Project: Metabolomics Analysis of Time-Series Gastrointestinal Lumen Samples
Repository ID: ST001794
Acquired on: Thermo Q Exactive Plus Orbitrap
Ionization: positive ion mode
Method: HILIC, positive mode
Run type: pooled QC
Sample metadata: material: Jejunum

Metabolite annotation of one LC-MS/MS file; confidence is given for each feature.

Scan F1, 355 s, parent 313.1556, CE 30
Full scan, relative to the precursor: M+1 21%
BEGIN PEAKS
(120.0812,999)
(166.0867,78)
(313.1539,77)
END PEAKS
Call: Phe-Phe, NC(Cc1ccccc1)C(=O)NC(Cc1ccccc1)C(=O)O or a close isomer (C18H20N2O3, [M+H]+). Confidence 0.96.
Chance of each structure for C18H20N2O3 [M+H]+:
  96% Phe-Phe, NC(Cc1ccccc1)C(=O)NC(Cc1ccccc1)C(=O)O
  4% none of these
Peaks:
  313.1539 C18H21N2O3+ (precursor)
  166.0867 C9H12NO2+
  120.0812 C8H10N+

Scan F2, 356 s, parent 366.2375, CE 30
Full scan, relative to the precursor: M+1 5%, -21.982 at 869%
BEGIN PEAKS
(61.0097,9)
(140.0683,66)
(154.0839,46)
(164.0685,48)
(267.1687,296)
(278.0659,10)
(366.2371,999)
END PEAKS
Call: C17H33N3NaO4+; most likely C17H33N3O4 as [M+Na]+. No structure assigned. Confidence 0.96.
Peaks:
  366.2371 C17H33N3NaO4+ (precursor)
  267.1687 C12H24N2NaO3+ loss of C5H9NO
  164.0685 C7H11NNaO2+
  154.0839 C6H13NNaO2+
  140.0683 C5H11NNaO2+

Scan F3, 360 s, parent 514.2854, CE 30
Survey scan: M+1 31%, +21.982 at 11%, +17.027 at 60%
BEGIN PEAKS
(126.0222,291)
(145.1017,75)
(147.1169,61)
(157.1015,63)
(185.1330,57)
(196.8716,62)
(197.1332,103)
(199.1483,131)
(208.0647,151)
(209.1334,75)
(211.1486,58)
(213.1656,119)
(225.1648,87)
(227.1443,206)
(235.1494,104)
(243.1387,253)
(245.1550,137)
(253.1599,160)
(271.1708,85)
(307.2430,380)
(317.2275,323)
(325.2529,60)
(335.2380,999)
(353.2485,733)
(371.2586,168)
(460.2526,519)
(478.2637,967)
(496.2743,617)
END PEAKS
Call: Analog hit: 3-alpha-7-beta-12-keto | CC(CCC(=O)O)C1CCC2C3C(O)CC4CC(O)CCC4(C)C3CC(=O)C12C | [M+H]+ | delta +107.0041 | +C2H5NO2S. Likely C26H43NO7S, observed as [M+H]+. Treat the relationship as a lead only.
Peaks:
  496.2743 C26H42NO6S+ loss of H2O
  478.2637 C26H40NO5S+ loss of 2 H2O
  460.2526 C26H38NO4S+ loss of 3 H2O
  371.2586 C24H35O3+
  353.2485 C24H33O2+
  335.2380 C24H31O+
  325.2529 C23H33O+
  317.2275 C24H29+
  307.2430 C23H31+
  271.1708 C18H23O2+
  253.1599 C18H21O+
  245.1550 C16H21O2+
  243.1387 C16H19O2+
  227.1443 C16H19O+
  225.1648 C17H21+
  211.1486 C16H19+
  209.1334 C16H17+
  199.1483 C15H19+
  197.1332 C15H17+
  185.1330 C14H17+
  157.1015 C12H13+
  147.1169 C11H15+
  145.1017 C11H13+

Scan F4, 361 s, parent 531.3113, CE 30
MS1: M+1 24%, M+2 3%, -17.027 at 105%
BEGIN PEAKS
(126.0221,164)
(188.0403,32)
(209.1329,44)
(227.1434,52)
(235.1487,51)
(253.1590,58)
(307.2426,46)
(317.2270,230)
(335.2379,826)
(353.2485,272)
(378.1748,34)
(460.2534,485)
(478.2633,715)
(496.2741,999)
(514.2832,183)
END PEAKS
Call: C26H47N2O7S+; most likely C26H43NO7S as [M+NH4]+. No structure assigned. Confidence 0.92.
Chance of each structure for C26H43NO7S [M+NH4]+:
  14% CC(CCC(=O)NCCS(=O)(=O)O)C1CCC2C3C(=O)C(O)C4CC(O)CCC4(C)C3CCC12C (in silico)
  14% 7-oxo-taurodeoxycholate, CC(CCC(=O)NCCS(=O)(=O)O)C1CCC2C3C(=O)CC4CC(O)CCC4(C)C3CC(O)C12C
  72% none of these
Peaks:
  514.2832 C26H44NO7S+ loss of NH3
  496.2741 C26H42NO6S+ loss of H2O + NH3
  478.2633 C26H40NO5S+ loss of 2 H2O + NH3
  460.2534 C26H38NO4S+ loss of H9NO3
  227.1434 C16H19O+
  126.0221 C2H8NO3S+

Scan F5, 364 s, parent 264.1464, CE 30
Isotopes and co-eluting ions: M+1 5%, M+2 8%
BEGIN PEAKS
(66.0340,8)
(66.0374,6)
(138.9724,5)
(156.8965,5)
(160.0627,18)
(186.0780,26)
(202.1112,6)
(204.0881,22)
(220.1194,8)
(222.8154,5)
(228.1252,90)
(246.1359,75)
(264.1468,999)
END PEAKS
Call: Level 4: C12H17N5O2 | [M+H]+.
Peaks:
  264.1468 C12H18N5O2+ (precursor)
  246.1359 C12H16N5O+ loss of H2O
  228.1252 C12H14N5+ loss of 2 H2O
  220.1194 C10H14N5O+ loss of C2H4O
  204.0881 C9H10N5O+ loss of C3H8O
  186.0780 C9H8N5+ loss of C3H10O2
  160.0627 C7H6N5+
  66.0340 C4H4N+

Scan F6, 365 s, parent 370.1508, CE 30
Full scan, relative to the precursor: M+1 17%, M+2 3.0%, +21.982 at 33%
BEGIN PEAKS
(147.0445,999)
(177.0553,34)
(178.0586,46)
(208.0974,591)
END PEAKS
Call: Ion formula C17H24NO8+; adduct and structure open. Confidence 1.00.
Peaks:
  208.0974 C11H14NO3+
  147.0445 C9H7O2+

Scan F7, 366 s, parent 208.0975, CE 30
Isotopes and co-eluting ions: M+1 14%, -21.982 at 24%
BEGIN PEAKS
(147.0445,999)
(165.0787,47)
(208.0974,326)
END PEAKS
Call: Ion formula C11H14NO3+; adduct and structure open. Confidence 0.99.
Peaks:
  208.0974 C11H14NO3+ (precursor)
  147.0445 C9H7O2+ loss of C2H7NO

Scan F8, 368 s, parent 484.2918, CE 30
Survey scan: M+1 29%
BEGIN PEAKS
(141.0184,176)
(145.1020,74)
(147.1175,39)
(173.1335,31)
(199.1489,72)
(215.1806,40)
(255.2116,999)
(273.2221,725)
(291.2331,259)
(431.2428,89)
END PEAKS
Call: Ion formula C25H42NO8+; adduct and structure open. Confidence 1.00.
Peaks:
  431.2428 C25H35O6+ loss of 2 H2O + NH3
  291.2331 C19H31O2+
  273.2221 C19H29O+
  255.2116 C19H27+
  215.1806 C16H23+
  199.1489 C15H19+
  145.1020 C11H13+
  141.0184 C6H5O4+
